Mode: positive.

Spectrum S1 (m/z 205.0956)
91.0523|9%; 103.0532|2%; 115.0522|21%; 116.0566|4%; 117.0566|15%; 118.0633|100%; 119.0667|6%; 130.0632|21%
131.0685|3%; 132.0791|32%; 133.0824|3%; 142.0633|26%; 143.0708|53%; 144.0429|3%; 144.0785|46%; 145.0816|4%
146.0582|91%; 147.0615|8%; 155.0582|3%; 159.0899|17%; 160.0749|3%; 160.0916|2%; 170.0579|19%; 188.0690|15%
Putatively Tryptophan (C11H12N2O2, [M+H]+): NC(Cc1c[nH]c2ccccc12)C(=O)O. Compound class: Indoles and derivatives. Retention 0.8 min.
Peak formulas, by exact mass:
  m/z 188.0690 C11H10NO2+ (loss of NH3)
  m/z 170.0579 C11H8NO+ (loss of H2O + NH3)
  m/z 159.0899 C10H11N2+ tryptophan immonium
  m/z 146.0582 C9H8NO+ (loss of C2H5NO)
  m/z 144.0785 C10H10N+ (loss of CH3NO2)
  m/z 142.0633 C10H8N+ (loss of CH5NO2)
  m/z 132.0791 C9H10N+ (loss of C2H3NO2)
  m/z 130.0632 C9H8N+ indolylmethyl (quinolinium)
  m/z 118.0633 C8H8N+ (loss of C3H5NO2)
  m/z 115.0522 C9H7+ (loss of C2H6N2O2)
  m/z 91.0523 C7H7+

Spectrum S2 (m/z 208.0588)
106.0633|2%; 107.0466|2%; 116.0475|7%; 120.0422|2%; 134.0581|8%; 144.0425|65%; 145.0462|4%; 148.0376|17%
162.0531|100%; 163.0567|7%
Likely formula C10H9NO4 ([M+H]+, ion C10H10NO4+). Likely class: Indoles and derivatives. (p = 0.99). Retention 0.7 min.
Structure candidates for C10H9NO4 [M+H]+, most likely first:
  2-(7-hydroxy-2-oxo-1,3-dihydroindol-3-yl)acetic acid, O=C(O)CC1C(=O)Nc2c(O)cccc21 (0.14)
  2-(6-hydroxy-2-oxo-1,3-dihydroindol-3-yl)acetic acid, O=C(O)CC1C(=O)Nc2cc(O)ccc21 (0.05)
  2-(5-hydroxy-2-oxo-1,3-dihydroindol-3-yl)acetic acid, O=C(O)CC1C(=O)Nc2ccc(O)cc21 (in silico) (0.03)
  something else (0.78)
Peak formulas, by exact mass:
  m/z 162.0531 C9H8NO2+ (loss of CH2O2)
  m/z 148.0376 C8H6NO2+ (loss of C2H4O2)
  m/z 144.0425 C9H6NO+ (loss of CH2O2 + H2O)
  m/z 134.0581 C8H8NO+ (loss of C2H2O3)
  m/z 116.0475 C8H6N+ (loss of C2H4O4)

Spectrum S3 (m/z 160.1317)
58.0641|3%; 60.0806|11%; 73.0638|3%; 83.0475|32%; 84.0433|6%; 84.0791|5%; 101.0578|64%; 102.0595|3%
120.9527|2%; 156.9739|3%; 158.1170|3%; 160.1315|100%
Composition C8H18NO2+; not identified further. (p = 1.00). Retention 0.3 min.
Peak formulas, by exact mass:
  m/z 160.1315 C8H18NO2+ (precursor)
  m/z 101.0578 C5H9O2+ (loss of C3H9N)
  m/z 84.0791 C5H10N+ (loss of C3H8O2)
  m/z 84.0433 C4H6NO+ (loss of C4H12O)
  m/z 83.0475 C5H7O+ (loss of C3H11NO)
  m/z 73.0638 C4H9O+ (loss of C4H9NO)
  m/z 60.0806 C3H10N+
  m/z 58.0641 C3H8N+

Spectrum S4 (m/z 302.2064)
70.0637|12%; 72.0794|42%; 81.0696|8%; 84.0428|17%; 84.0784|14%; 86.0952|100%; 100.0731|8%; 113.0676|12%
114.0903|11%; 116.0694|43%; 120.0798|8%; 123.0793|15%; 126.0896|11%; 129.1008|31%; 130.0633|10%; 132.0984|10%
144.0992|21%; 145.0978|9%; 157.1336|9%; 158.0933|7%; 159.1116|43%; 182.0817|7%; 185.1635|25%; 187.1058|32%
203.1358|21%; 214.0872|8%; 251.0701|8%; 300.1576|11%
Likely formula C14H27N3O4 ([M+H]+, ion C14H28N3O4+). (p = 0.98). Retention 0.9 min.
Structure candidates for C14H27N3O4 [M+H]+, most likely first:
  Leu-Ala-Val, CC(C)CC(N)C(=O)NC(C)C(=O)NC(C(=O)O)C(C)C (0.06)
  Val-Ile-Ala, CCC(C)C(NC(=O)C(N)C(C)C)C(=O)NC(C)C(=O)O (0.05)
  Ala-Val-Leu, CC(C)CC(NC(=O)C(NC(=O)C(C)N)C(C)C)C(=O)O (0.05)
  Val-Ala-Ile, CCC(C)C(NC(=O)C(C)NC(=O)C(N)C(C)C)C(=O)O (0.04)
  Val-Leu-Ala, CC(C)CC(NC(=O)C(N)C(C)C)C(=O)NC(C)C(=O)O (0.04)
  something else (0.76)
Peak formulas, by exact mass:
  m/z 203.1358 C9H19N2O3+ (loss of C5H9NO)
  m/z 187.1058 C8H15N2O3+
  m/z 185.1635 C10H21N2O+
  m/z 159.1116 C7H15N2O2+
  m/z 144.0992 C7H14NO2+
  m/z 130.0633 C9H8N+
  m/z 129.1008 C6H13N2O+
  m/z 126.0896 C7H12NO+
  m/z 123.0793 C8H11O+
  m/z 120.0798 C8H10N+
  m/z 116.0694 C5H10NO2+
  m/z 114.0903 C6H12NO+
  m/z 86.0952 C5H12N+
  m/z 84.0428 C4H6NO+
  m/z 81.0696 C6H9+
  m/z 72.0794 C4H10N+
  m/z 70.0637 C4H8N+

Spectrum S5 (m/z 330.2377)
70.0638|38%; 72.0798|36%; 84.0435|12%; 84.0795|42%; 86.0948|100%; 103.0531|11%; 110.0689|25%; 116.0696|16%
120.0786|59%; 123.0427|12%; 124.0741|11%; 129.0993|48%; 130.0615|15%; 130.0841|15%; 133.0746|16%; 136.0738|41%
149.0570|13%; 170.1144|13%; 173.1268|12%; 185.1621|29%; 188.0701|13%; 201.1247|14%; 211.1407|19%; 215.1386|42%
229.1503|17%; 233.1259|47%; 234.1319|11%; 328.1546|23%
Likely formula C16H31N3O4 ([M+H]+, ion C16H32N3O4+). (p = 0.91). Retention 2.6 min.
Peak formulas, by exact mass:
  m/z 229.1503 C11H21N2O3+
  m/z 211.1407 C11H19N2O2+
  m/z 201.1247 C14H17O+
  m/z 185.1621 C10H21N2O+
  m/z 173.1268 C8H17N2O2+
  m/z 170.1144 C9H16NO2+
  m/z 136.0738 C8H10NO+
  m/z 133.0746 C8H9N2+
  m/z 130.0841 C6H12NO2+
  m/z 124.0741 C7H10NO+
  m/z 123.0427 C7H7O2+
  m/z 120.0786 C8H10N+
  m/z 116.0696 C5H10NO2+
  m/z 110.0689 C5H8N3+
  m/z 103.0531 C8H7+
  m/z 86.0948 C5H12N+
  m/z 84.0795 C5H10N+
  m/z 84.0435 C4H6NO+
  m/z 72.0798 C4H10N+
  m/z 70.0638 C4H8N+

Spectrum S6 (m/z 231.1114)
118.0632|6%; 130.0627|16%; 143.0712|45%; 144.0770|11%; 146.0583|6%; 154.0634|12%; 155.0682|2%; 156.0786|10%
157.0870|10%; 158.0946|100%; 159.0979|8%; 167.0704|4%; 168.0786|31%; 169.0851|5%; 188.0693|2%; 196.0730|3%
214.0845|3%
Tetrahydroharman-3-carboxylic acid, C13H14N2O2, [M+H]+, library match (level 2). SMILES CC1NC(C(=O)O)Cc2c1[nH]c1ccccc21. (Alkaloids and derivatives / Harmala alkaloids). Retention 1.7 min.
Peak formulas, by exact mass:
  m/z 214.0845 C13H12NO2+ (loss of NH3)
  m/z 196.0730 C13H10NO+ (loss of H2O + NH3)
  m/z 188.0693 C11H10NO2+ (loss of C2H5N)
  m/z 168.0786 C12H10N+ (loss of CH5NO2)
  m/z 158.0946 C11H12N+ (loss of C2H3NO2)
  m/z 156.0786 C11H10N+ (loss of C2H5NO2)
  m/z 154.0634 C11H8N+ (loss of C2H7NO2)
  m/z 146.0583 C9H8NO+ (loss of C4H7NO)
  m/z 130.0627 C9H8N+ indolylmethyl (quinolinium)
  m/z 118.0632 C8H8N+

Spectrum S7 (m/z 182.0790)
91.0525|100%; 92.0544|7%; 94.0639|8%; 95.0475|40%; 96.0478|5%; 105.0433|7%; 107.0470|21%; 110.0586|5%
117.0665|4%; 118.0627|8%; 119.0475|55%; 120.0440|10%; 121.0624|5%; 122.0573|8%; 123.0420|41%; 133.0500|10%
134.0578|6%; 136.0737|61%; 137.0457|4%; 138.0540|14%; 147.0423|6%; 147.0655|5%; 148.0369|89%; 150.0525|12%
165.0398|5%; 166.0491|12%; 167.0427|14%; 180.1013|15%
Tyrosine, NC(Cc1ccc(O)cc1)C(=O)O; C9H11NO3, [M+H]+. No standard was run. Likely class: Carboxylic acids and derivatives. (p = 0.95). Retention 0.4 min.
Structure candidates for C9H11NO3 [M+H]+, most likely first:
  Tyrosine, NC(Cc1ccc(O)cc1)C(=O)O (0.95)
  something else (0.05)
Peak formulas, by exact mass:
  m/z 166.0491 C8H8NO3+ (loss of CH4)
  m/z 150.0525 C8H8NO2+ (loss of CH4O)
  m/z 148.0369 C8H6NO2+ (loss of CH6O)
  m/z 147.0423 C9H7O2+ (loss of H2O + NH3)
  m/z 138.0540 C7H8NO2+ (loss of C2H4O)
  m/z 136.0737 C8H10NO+ tyrosine immonium
  m/z 134.0578 C8H8NO+ (loss of CH4O2)
  m/z 123.0420 C7H7O2+ (loss of C2H5NO)
  m/z 122.0573 C7H8NO+ (loss of C2H4O2)
  m/z 121.0624 C8H9O+ (loss of CH3NO2)
  m/z 120.0440 C7H6NO+ (loss of C2H6O2)
  m/z 119.0475 C8H7O+ (loss of CH5NO2)
  m/z 118.0627 C8H8N+ (loss of CH2O2 + H2O)
  m/z 110.0586 C6H8NO+ (loss of C3H4O2)
  m/z 107.0470 C7H7O+ hydroxybenzyl
  m/z 95.0475 C6H7O+ (loss of C3H5NO2)
  m/z 94.0639 C6H8N+ (loss of C3H4O3)
  m/z 91.0525 C7H7+ benzyl/tropylium

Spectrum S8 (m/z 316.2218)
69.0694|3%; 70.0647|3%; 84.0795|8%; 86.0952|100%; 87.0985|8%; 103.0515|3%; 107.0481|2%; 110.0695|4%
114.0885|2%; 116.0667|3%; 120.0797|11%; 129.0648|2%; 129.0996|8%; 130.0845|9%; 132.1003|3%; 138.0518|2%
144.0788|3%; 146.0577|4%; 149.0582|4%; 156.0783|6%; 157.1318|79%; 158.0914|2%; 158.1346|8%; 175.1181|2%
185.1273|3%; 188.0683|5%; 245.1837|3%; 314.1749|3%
Likely formula C15H29N3O4 ([M+H]+, ion C15H30N3O4+). (p = 0.95). Retention 2.7 min.
Structure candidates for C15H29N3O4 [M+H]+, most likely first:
  Ala-Ile-Ile, CCC(C)C(NC(=O)C(NC(=O)C(C)N)C(C)CC)C(=O)O (0.08)
  Ala-Ile-Leu, CCC(C)C(NC(=O)C(C)N)C(=O)NC(CC(C)C)C(=O)O (0.06)
  Ala-Leu-Ile, CCC(C)C(NC(=O)C(CC(C)C)NC(=O)C(C)N)C(=O)O (0.05)
  Ala-Leu-Leu, CC(C)CC(NC(=O)C(CC(C)C)NC(=O)C(C)N)C(=O)O (0.03)
  something else (0.78)
Peak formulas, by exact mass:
  m/z 157.1318 C8H17N2O+
  m/z 156.0783 C11H10N+
  m/z 130.0845 C6H12NO2+
  m/z 129.0996 C6H13N2O+
  m/z 120.0797 C8H10N+
  m/z 110.0695 C5H8N3+
  m/z 86.0952 C5H12N+
  m/z 84.0795 C5H10N+

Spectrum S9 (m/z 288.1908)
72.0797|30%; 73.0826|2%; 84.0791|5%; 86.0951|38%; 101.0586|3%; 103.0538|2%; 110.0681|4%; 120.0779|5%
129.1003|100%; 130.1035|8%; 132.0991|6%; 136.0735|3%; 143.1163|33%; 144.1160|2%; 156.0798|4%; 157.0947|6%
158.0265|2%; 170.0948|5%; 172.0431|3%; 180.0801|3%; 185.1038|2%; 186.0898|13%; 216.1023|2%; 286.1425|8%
Likely formula C13H25N3O4 ([M+H]+, ion C13H26N3O4+). Likely class: Carboxylic acids and derivatives. (p = 0.94). Retention 2.3 min.
Structure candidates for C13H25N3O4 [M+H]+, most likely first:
  Gly-Val-Leu, CC(C)CC(NC(=O)C(NC(=O)CN)C(C)C)C(=O)O (0.32)
  Gly-Val-Ile, CCC(C)C(NC(=O)C(NC(=O)CN)C(C)C)C(=O)O (0.07)
  something else (0.61)
Peak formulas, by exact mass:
  m/z 170.0948 C12H12N+
  m/z 157.0947 C7H13N2O2+
  m/z 143.1163 C7H15N2O+
  m/z 132.0991 C6H14NO2+
  m/z 129.1003 C6H13N2O+
  m/z 86.0951 C5H12N+
  m/z 84.0791 C5H10N+
  m/z 72.0797 C4H10N+

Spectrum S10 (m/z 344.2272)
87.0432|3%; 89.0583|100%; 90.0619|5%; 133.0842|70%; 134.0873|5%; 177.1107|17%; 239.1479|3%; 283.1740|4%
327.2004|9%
heptaethylene glycol, OCCOCCOCCOCCOCCOCCOCCO; C14H30O8, [M+NH4]+. No standard was run. Likely class: Organooxygen compounds. (p = 0.96). Retention 2.5 min.
Structure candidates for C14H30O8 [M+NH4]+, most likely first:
  heptaethylene glycol, OCCOCCOCCOCCOCCOCCOCCO (0.96)
  something else (0.04)
Peak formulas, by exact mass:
  m/z 327.2004 C14H31O8+ (loss of NH3)
  m/z 177.1107 C8H17O4+
  m/z 133.0842 C6H13O3+
  m/z 89.0583 C4H9O2+

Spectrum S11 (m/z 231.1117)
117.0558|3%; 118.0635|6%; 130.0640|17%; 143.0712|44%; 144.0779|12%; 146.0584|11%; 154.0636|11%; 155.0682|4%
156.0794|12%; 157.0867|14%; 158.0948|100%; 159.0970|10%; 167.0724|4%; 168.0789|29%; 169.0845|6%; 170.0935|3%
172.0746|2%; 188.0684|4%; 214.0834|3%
[M+H]+, C13H14N2O2, CC1NC(C(=O)O)Cc2c1[nH]c1ccccc21, Tetrahydroharman-3-carboxylic acid [level 2]. (Alkaloids and derivatives / Harmala alkaloids). Retention 2.3 min.
Peak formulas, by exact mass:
  m/z 214.0834 C13H12NO2+ (loss of NH3)
  m/z 188.0684 C11H10NO2+ (loss of C2H5N)
  m/z 170.0935 C12H12N+ (loss of CH3NO2)
  m/z 168.0789 C12H10N+ (loss of CH5NO2)
  m/z 158.0948 C11H12N+ (loss of C2H3NO2)
  m/z 156.0794 C11H10N+ (loss of C2H5NO2)
  m/z 154.0636 C11H8N+ (loss of C2H7NO2)
  m/z 146.0584 C9H8NO+ (loss of C4H7NO)
  m/z 144.0779 C10H10N+ (loss of C3H5NO2)
  m/z 130.0640 C9H8N+ indolylmethyl (quinolinium)
  m/z 118.0635 C8H8N+

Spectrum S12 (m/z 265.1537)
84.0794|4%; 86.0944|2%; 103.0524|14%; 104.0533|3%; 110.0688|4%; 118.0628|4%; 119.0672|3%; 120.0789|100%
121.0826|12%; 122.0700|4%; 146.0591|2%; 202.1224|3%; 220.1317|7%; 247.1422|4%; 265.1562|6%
Composition C14H21N2O3+; not identified further. Likely class: Carboxylic acids and derivatives. (p = 1.00). Retention 1.4 min.
Peak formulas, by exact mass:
  m/z 220.1317 C13H18NO2+ (loss of CH3NO)
  m/z 120.0789 C8H10N+
  m/z 103.0524 C8H7+
  m/z 84.0794 C5H10N+

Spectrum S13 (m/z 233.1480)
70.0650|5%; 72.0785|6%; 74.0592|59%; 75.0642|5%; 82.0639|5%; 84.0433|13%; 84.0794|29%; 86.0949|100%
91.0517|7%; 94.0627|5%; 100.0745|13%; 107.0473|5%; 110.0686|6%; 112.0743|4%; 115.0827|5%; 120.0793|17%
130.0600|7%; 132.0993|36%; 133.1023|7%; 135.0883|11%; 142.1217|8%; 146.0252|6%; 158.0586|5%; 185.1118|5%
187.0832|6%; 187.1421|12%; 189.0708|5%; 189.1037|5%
Likely formula C10H20N2O4 ([M+H]+, ion C10H21N2O4+). Likely class: Carboxylic acids and derivatives. (p = 0.95). Retention 0.5 min.
Structure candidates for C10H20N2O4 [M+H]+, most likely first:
  Thr-Ile, CCC(C)C(NC(=O)C(N)C(C)O)C(=O)O (0.18)
  Threonylleucine, CC(C)CC(NC(=O)C(N)C(C)O)C(=O)O (0.06)
  something else (0.76)
Peak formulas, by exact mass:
  m/z 187.1421 C9H19N2O2+ (loss of CH2O2)
  m/z 142.1217 C8H16NO+ (loss of C2H5NO3)
  m/z 132.0993 C6H14NO2+
  m/z 120.0793 C8H10N+
  m/z 112.0743 C6H10NO+
  m/z 107.0473 C7H7O+
  m/z 100.0745 C5H10NO+
  m/z 86.0949 C5H12N+
  m/z 84.0794 C5H10N+
  m/z 84.0433 C4H6NO+
  m/z 82.0639 C5H8N+
  m/z 74.0592 C3H8NO+
  m/z 70.0650 C4H8N+

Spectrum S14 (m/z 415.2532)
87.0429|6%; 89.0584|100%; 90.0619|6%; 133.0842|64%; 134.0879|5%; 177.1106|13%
Level 3: C18H38O10 | [M+H]+ | Nonaethylene glycol or isomer | OCCOCCOCCOCCOCCOCCOCCOCCOCCO. (Organic oxygen compounds / Organooxygen compounds). Retention 2.8 min.
Peak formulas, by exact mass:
  m/z 177.1106 C8H17O4+
  m/z 133.0842 C6H13O3+
  m/z 89.0584 C4H9O2+
  m/z 87.0429 C4H7O2+

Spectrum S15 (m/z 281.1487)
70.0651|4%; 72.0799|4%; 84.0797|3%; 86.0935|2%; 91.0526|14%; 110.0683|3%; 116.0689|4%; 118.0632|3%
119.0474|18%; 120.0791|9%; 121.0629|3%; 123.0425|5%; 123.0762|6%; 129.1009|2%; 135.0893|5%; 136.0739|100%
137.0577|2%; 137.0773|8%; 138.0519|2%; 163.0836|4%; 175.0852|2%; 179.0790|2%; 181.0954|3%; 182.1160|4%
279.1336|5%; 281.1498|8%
C14H20N2O4, [M+H]+: Tyrosyl-Valine or an isomer (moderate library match). CC(C)C(NC(=O)C(N)Cc1ccc(O)cc1)C(=O)O. Belongs to Organic acids and derivatives / Carboxylic acids and derivatives. Retention 0.6 min.
Peak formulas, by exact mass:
  m/z 281.1498 C14H21N2O4+ (precursor)
  m/z 136.0739 C8H10NO+
  m/z 123.0762 C3H11N2O3+
  m/z 121.0629 C8H9O+
  m/z 119.0474 C8H7O+
  m/z 116.0689 C5H10NO2+
  m/z 91.0526 C7H7+
  m/z 72.0799 C4H10N+
  m/z 70.0651 C4H8N+

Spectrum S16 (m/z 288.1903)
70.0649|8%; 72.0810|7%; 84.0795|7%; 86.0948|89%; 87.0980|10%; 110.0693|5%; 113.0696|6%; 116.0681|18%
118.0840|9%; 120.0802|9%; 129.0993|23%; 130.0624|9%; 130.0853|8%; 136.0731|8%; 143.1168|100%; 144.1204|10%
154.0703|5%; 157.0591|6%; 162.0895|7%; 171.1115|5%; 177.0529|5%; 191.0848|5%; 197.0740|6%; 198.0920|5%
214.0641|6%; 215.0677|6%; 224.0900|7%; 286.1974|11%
Likely formula C13H25N3O4 ([M+H]+, ion C13H26N3O4+). (p = 0.96). Retention 1.9 min.
Structure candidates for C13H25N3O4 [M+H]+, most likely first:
  Gly-Ile-Val, CCC(C)C(NC(=O)CN)C(=O)NC(C(=O)O)C(C)C (0.08)
  Gly-Leu-Val, CC(C)CC(NC(=O)CN)C(=O)NC(C(=O)O)C(C)C (0.05)
  Leu-Gly-Val, CC(C)CC(N)C(=O)NCC(=O)NC(C(=O)O)C(C)C (0.04)
  something else (0.83)
Peak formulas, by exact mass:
  m/z 171.1115 C8H15N2O2+
  m/z 162.0895 C10H12NO+
  m/z 157.0591 C6H9N2O3+
  m/z 143.1168 C7H15N2O+
  m/z 136.0731 C8H10NO+
  m/z 130.0853 C6H12NO2+
  m/z 130.0624 C9H8N+
  m/z 120.0802 C8H10N+
  m/z 118.0840 C5H12NO2+
  m/z 116.0681 C5H10NO2+
  m/z 113.0696 C5H9N2O+
  m/z 110.0693 C5H8N3+
  m/z 86.0948 C5H12N+
  m/z 84.0795 C5H10N+
  m/z 72.0810 C4H10N+
  m/z 70.0649 C4H8N+

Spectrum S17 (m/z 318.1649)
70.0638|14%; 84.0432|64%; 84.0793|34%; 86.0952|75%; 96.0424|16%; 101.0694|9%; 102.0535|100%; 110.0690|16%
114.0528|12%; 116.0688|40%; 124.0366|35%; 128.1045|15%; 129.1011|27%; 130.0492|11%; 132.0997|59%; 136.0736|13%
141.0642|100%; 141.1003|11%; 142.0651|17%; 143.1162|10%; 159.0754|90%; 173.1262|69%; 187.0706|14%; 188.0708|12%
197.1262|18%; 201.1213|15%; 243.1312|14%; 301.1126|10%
Likely formula C13H23N3O6 ([M+H]+, ion C13H24N3O6+). Likely class: Carboxylic acids and derivatives. (p = 0.97). Retention 0.8 min.
Structure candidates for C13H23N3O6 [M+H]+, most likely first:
  Gly-Glu-Leu, CC(C)CC(NC(=O)C(CCC(=O)O)NC(=O)CN)C(=O)O (0.12)
  Gly-Glu-Ile, CCC(C)C(NC(=O)C(CCC(=O)O)NC(=O)CN)C(=O)O (0.08)
  something else (0.80)
Peak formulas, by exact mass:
  m/z 243.1312 C11H19N2O4+ (loss of C2H5NO2)
  m/z 201.1213 C9H17N2O3+
  m/z 197.1262 C10H17N2O2+
  m/z 187.0706 C7H11N2O4+
  m/z 173.1262 C8H17N2O2+
  m/z 159.0754 C6H11N2O3+
  m/z 143.1162 C7H15N2O+
  m/z 141.1003 C7H13N2O+
  m/z 141.0642 C6H9N2O2+
  m/z 136.0736 C8H10NO+
  m/z 132.0997 C6H14NO2+
  m/z 130.0492 C5H8NO3+
  m/z 129.1011 C6H13N2O+
  m/z 128.1045 C7H14NO+
  m/z 124.0366 C6H6NO2+
  m/z 116.0688 C5H10NO2+
  m/z 114.0528 C5H8NO2+
  m/z 110.0690 C5H8N3+
  m/z 102.0535 C4H8NO2+
  m/z 101.0694 C4H9N2O+
  m/z 96.0424 C5H6NO+
  m/z 86.0952 C5H12N+
  m/z 84.0793 C5H10N+
  m/z 84.0432 C4H6NO+
  m/z 70.0638 C4H8N+

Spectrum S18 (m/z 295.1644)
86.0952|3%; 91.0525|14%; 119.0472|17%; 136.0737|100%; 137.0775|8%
H-Tyr-Leu-OH, CC(C)CC(NC(=O)C(N)Cc1ccc(O)cc1)C(=O)O or a close isomer (C15H22N2O4, [M+H]+). Likely class: Carboxylic acids and derivatives. (p = 0.95). Retention 1.9 min.
Structure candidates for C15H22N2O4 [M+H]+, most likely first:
  H-Tyr-Leu-OH, CC(C)CC(NC(=O)C(N)Cc1ccc(O)cc1)C(=O)O (0.41)
  H-Tyr-Ile-OH, CCC(C)C(NC(=O)C(N)Cc1ccc(O)cc1)C(=O)O (0.09)
  something else (0.50)
Peak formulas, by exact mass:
  m/z 136.0737 C8H10NO+
  m/z 119.0472 C8H7O+
  m/z 91.0525 C7H7+

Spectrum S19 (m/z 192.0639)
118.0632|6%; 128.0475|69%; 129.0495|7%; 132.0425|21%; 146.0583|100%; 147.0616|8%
Level 2: (2-oxo-2,3-dihydro-1H-indol-3-yl)acetic acid | C10H9NO3 | [M+H]+ | O=C(O)CC1C(O)=Nc2ccccc21 Alternative with the same formula: 2-oxo-1,2,3,4-tetrahydroquinoline-4-carboxylic acid (O=C1CC(C(=O)O)c2ccccc2N1). Compound class: Organoheterocyclic compounds / Indoles and derivatives. Retention 2.4 min.
Peak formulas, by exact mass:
  m/z 146.0583 C9H8NO+ (loss of CH2O2)
  m/z 132.0425 C8H6NO+ (loss of C2H4O2)
  m/z 128.0475 C9H6N+ (loss of CH2O2 + H2O)
  m/z 118.0632 C8H8N+ (loss of C2H2O3)

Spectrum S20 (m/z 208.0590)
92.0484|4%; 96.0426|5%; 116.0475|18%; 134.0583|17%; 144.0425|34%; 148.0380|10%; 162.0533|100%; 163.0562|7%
Likely formula C10H9NO4 ([M+H]+, ion C10H10NO4+). Likely class: Indoles and derivatives. (p = 1.00). Retention 1.5 min.
Structure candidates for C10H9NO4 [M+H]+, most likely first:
  2-(7-hydroxy-2-oxo-1,3-dihydroindol-3-yl)acetic acid, O=C(O)CC1C(=O)Nc2c(O)cccc21 (0.14)
  2-(6-hydroxy-2-oxo-1,3-dihydroindol-3-yl)acetic acid, O=C(O)CC1C(=O)Nc2cc(O)ccc21 (0.05)
  2-(5-hydroxy-2-oxo-1,3-dihydroindol-3-yl)acetic acid, O=C(O)CC1C(=O)Nc2ccc(O)cc21 (in silico) (0.03)
  something else (0.78)
Peak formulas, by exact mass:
  m/z 162.0533 C9H8NO2+ (loss of CH2O2)
  m/z 148.0380 C8H6NO2+ (loss of C2H4O2)
  m/z 144.0425 C9H6NO+ (loss of CH2O2 + H2O)
  m/z 134.0583 C8H8NO+ (loss of C2H2O3)
  m/z 116.0475 C8H6N+ (loss of C2H4O4)
  m/z 96.0426 C5H6NO+

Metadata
Species: Homo sapiens
Instrument: maXis
Preparation in this study: Fecal reference materials analysed by LC-QTOF (maXis) in positive polarity; blanks and pooled QC mix injected between sample batches.
Method: positive polarity, maXis Q-TOF
Material: homogenized human fecal material
Data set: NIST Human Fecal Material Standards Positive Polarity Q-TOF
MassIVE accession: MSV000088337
